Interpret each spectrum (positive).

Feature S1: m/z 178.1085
68.0495=18(C4H6N+) 88.0216=21 91.0542=27 95.0604=44(C5H7N2+ loss of C3H5N3) 96.0556=21(C4H6N3+ loss of C4H6N2) 109.0762=19(C6H9N2+ loss of C2H3N3) 110.0713=66(C5H8N3+ loss of C3H4N2) 119.0491=34 132.0808=65 135.0666=23(C6H7N4+ loss of C2H5N) 136.0869=94(C7H10N3+ loss of CH2N2) 137.0821=83(C6H9N4+ loss of C2H3N) 161.0817=26(C8H9N4+ loss of NH3) 178.1089=100(precursor)
-> The ion is C8H12N5+. Elutes at 251 s.

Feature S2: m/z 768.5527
57.0702=55(C4H9+) 59.0494=72(C3H7O+) 67.0544=44(C5H7+) 69.0699=32(C5H9+) 71.0855=31(C5H11+) 79.0543=30(C6H7+) 81.0699=44(C6H9+) 86.0964=54(C5H12N+) 91.0541=59(C7H7+) 95.0855=41(C7H11+) 105.0701=29(C8H9+) 184.0734=90(C5H15NO4P+) 341.3050=71(C21H41O3+) 627.5337=100(C41H71O4+)
-> The ion is C43H79NO8P+. Class: Glycerophospholipids. Elutes at 248 s.

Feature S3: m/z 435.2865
55.0545=5(C4H7+) 57.0337=6(C3H5O+) 67.0542=7(C5H7+) 69.0698=5(C5H9+) 81.0698=10(C6H9+) 83.0853=5(C6H11+) 95.0855=10(C7H11+) 97.1009=4(C7H13+) 109.1012=5(C8H13+) 112.9997=100(CH6O4P+) 169.0259=61(C4H10O5P+) 187.0367=9(C4H12O6P+)
-> Likely formula C22H43O6P ([M+H]+, ion C22H44O6P+). Elutes at 251 s.
Chance of each structure for C22H43O6P [M+H]+: CCCCCCCCC=CCCCCCCC=COCC(O)COP(=O)(O)OC (in silico) (15%) | other (85%)

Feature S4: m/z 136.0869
54.0341=5(C3H4N+ loss of C4H6N2) 68.0496=16(C4H6N+ loss of C3H4N2) 91.0542=23 94.0401=3(C4H4N3+ loss of C3H6) 95.0603=27(C5H7N2+ loss of C2H3N) 96.0682=23 108.0808=3 109.0105=4 109.0760=32(C6H9N2+ loss of HCN) 118.0651=12 119.0354=6 119.0492=5 119.0602=6(C7H7N2+ loss of NH3) 136.0867=100(precursor)
-> The ion is C7H10N3+. Elutes at 249 s.

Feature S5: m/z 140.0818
56.0498=7(C3H6N+ loss of C3H4N2O) 57.0450=12(C2H5N2+ loss of C4H5NO) 58.0290=18(C2H4NO+ loss of C4H6N2) 70.0652=9(C4H8N+ loss of C2H2N2O) 81.0447=4(C4H5N2+ loss of C2H5NO) 82.0651=5(C5H8N+ loss of CH2N2O) 95.0605=8(C5H7N2+ loss of CH3NO) 98.0713=100(C4H8N3+ loss of C2H2O) 99.0553=23(C4H7N2O+ loss of C2H3N) 99.0915=5 112.0869=5(C5H10N3+ loss of CO) 116.9715=5 122.0712=55(C6H8N3+ loss of H2O) 140.0817=55(precursor)
-> Likely formula C6H9N3O ([M+H]+, ion C6H10N3O+). Elutes at 247 s.

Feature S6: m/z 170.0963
56.0498=3(C3H6N+) 59.0606=3 70.0652=2(C4H8N+) 81.0447=5 83.0603=5 84.0444=2 92.0494=19(C6H6N+ loss of C6H6) 93.0573=27(C6H7N+•) 98.0713=6 124.0869=9 124.1119=2 125.0708=2 153.0701=2(C12H9+ loss of NH3) 170.0963=100(precursor)
-> The ion is C12H12N+. Class: Benzene and substituted derivatives. Elutes at 249 s.

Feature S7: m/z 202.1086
68.0496=7(C4H6N+) 79.0291=8(C4H3N2+) 86.0962=8 93.0448=14(C5H5N2+) 95.0603=8(C5H7N2+) 120.0556=25(C6H6N3+ loss of C4H6N2) 121.0639=8 134.0713=19(C7H8N3+ loss of C3H4N2) 156.1745=10 161.0820=100(C8H9N4+ loss of C2H3N) 162.0901=20(C8H10N4+•) 175.0979=16(C9H11N4+ loss of HCN) 179.0928=14 202.1087=73(precursor)
-> The ion is C10H12N5+. Elutes at 249 s.

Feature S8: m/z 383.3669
67.0543=26(C5H7+) 81.0699=52(C6H9+) 83.0854=19(C6H11+) 93.0699=25(C7H9+) 95.0855=53(C7H11+) 105.0700=28(C8H9+) 107.0854=26(C8H11+) 109.1012=42(C8H13+) 119.0856=24(C9H11+) 133.1011=20(C10H13+) 135.1168=34(C10H15+) 147.1168=56(C11H15+) 161.1324=38(C12H17+) 383.3691=100(precursor)
-> The ion is C28H47+. Class: Steroids and steroid derivatives. Elutes at 247 s.
Chance of each structure: Campesterol, CC(C)C(C)CCC(C)C1CCC2C3CC=C4CC(O)CCC4(C)C3CCC12C as [M+H-H2O]+ (26%) | 6alpha-hydroxycampestanol, CC(C)C(C)CCC(C)C1CCC2C3CC(O)C4CC(O)CCC4(C)C3CCC12C as [M+H-2H2O]+ (4%) | other (70%)

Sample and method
Organism: Mus musculus
Mass spectrometer: Q Exactive
Treatment: Trypanosoma cruzi infection
Distance from anus: 15 cm
Setting: ileum
Method: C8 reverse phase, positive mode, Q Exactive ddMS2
Health: Chagas disease
Material: small intestine tissue
Time: 12 days post infection
Data set: Mice GIMap Small-Intestine Positive
Repository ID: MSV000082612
